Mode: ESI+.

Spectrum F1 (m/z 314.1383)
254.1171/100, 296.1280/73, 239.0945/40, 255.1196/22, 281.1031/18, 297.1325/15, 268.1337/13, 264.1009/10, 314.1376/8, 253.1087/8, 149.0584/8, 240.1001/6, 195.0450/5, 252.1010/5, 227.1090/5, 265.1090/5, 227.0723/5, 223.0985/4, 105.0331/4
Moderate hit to 14-Hydroxycodeinone, COc1ccc2c3c1OC1C(=O)C=CC4(O)C(C2)N(C)CCC314; C18H19NO4 as [M+H]+. The formula is firmer than the structure. RT = 2.3 min

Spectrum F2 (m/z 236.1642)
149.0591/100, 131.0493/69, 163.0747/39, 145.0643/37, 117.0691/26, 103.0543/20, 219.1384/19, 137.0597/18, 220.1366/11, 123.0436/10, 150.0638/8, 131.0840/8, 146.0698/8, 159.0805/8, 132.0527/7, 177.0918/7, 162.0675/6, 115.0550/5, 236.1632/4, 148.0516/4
Composition C14H22NO2+; not identified further. (p = 1.00). RT = 3.5 min

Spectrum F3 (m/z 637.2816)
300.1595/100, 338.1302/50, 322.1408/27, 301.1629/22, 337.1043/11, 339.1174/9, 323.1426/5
Unknown. RT = 1.2 min

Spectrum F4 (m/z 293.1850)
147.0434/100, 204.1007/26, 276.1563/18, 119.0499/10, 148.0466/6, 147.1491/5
Ion C16H25N2O3+, likely [M+H]+ of C16H24N2O3; structure open. (p = 0.95). RT = 2.8 min.
Structure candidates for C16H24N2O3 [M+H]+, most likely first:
- O=C(C=Cc1ccc(O)cc1)NCCCCNCCCO (in silico), p=0.07
- NCCCCN(CCCO)C(=O)C=Cc1ccc(O)cc1 (in silico), p=0.03
- NCCCCNCCCOC(=O)C=Cc1ccc(O)cc1 (in silico), p=0.03
- not listed, p=0.87

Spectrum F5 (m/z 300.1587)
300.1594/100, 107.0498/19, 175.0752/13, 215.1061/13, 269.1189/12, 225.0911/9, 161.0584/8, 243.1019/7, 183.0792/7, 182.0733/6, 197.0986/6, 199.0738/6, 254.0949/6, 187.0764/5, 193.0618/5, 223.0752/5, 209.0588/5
Composition C18H22NO3+; not identified further. (p = 0.99). RT = 3.1 min

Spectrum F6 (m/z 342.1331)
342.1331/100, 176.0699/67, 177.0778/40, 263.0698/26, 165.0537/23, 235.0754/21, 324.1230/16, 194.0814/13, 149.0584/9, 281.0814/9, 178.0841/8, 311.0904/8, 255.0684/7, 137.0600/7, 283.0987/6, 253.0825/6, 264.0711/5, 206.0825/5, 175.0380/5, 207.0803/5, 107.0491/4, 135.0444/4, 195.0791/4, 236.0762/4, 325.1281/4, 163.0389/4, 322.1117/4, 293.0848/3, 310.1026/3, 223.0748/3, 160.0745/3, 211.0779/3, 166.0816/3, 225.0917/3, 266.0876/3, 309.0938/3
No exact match. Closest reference: 3-methyl-8,10,20,22-tetraoxa-3-azapentacyclo[15.7.0.0,.0,.0,]tetracosa-1(17),5,7(11),12,18,23-hexaen-14-one, CN1Cc2cc3c(cc2CCC(=O)c2cc4c(cc2C1)OCO4)OCO3 ([M+H]+ 354.1336), shifted by -12.0000 (-C). So [M+H]+ of C19H19NO5. The link is tentative. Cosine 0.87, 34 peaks. RT = 3.1 min

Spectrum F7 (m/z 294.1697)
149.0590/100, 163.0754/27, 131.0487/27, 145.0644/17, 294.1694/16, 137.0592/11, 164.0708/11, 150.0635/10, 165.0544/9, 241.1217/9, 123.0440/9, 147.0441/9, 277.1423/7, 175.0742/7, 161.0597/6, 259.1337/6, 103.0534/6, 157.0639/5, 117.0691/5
Ion formula probably C16H24NO4+. (p = 0.72). RT = 3.1 min

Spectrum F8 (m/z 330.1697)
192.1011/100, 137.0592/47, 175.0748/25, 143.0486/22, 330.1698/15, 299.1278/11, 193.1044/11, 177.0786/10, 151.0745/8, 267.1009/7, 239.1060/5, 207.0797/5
Level 2: Reticuline | C19H23NO4 | [M+H]+ | COc1ccc(CC2c3cc(O)c(OC)cc3CCN2C)cc1O. RT = 3.5 min

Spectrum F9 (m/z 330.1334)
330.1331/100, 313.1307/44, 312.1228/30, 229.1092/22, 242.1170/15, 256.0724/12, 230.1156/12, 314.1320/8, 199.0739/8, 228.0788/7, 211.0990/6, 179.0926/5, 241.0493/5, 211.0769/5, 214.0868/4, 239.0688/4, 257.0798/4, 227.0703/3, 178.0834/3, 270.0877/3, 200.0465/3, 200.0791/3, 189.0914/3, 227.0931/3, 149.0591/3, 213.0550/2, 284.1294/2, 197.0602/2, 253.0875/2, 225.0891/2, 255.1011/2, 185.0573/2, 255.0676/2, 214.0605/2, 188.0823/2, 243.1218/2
Ion formula probably C18H20NO5+. (p = 0.82). RT = 2.9 min.
Structure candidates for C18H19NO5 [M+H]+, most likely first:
- COC1=CC23CCC[N+]2([O-])CCc2cc4c(cc2C3C1=O)OCO4 (in silico), p=0.11
- CN1CCC23CCC(=O)C4(O)OC(CC142)c1cc2c(cc13)OCO2, p=0.04
- COc1ccc2c3c1OC1C(=O)C=CC4(O)C(C2)[N+](C)([O-])CCC314 (in silico), p=0.03
- not listed, p=0.82

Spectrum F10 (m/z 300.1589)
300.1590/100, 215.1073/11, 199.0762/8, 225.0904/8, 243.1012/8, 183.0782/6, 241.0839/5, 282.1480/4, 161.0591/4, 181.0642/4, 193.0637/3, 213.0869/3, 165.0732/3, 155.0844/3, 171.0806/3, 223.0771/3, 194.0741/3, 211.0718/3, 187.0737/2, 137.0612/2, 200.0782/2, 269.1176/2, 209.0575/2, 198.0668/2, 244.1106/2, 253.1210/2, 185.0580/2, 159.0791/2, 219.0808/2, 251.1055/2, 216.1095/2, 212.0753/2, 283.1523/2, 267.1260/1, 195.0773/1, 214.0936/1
Codeine, C18H21NO3, [M+H]+, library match (level 2). SMILES COc1ccc2c3c1OC1C(O)C=CC4C(C2)N(C)CCC341 A positional isomer or stereoisomer could give the same spectrum. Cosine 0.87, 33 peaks. RT = 1.7 min

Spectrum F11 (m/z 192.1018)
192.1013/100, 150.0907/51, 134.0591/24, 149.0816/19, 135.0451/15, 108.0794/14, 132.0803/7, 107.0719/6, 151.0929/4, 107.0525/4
Composition C11H14NO2+; not identified further. Likely class: Pyridines and derivatives. (p = 1.00). RT = 2.8 min

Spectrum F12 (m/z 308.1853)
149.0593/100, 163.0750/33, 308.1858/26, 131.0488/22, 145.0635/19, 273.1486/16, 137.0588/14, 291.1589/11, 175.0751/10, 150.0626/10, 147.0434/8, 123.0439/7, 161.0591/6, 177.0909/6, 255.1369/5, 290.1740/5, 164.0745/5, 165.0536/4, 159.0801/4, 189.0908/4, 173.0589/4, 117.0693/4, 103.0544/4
Composition C17H26NO4+; not identified further. (p = 0.99). RT = 3.5 min

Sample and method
Source given for the study: food metagenome
MS platform: maXis
Preparation in this study: Global FoodOmics ethanol extraction; C18 reversed-phase UHPLC; Bruker maXis Impact QTOF, positive polarity data-dependent LC-MS/MS.
Food type: Poppy_seeds
Extract: ethanol
Setting: food
Method: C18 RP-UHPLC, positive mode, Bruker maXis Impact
Material: poppy seeds
Project: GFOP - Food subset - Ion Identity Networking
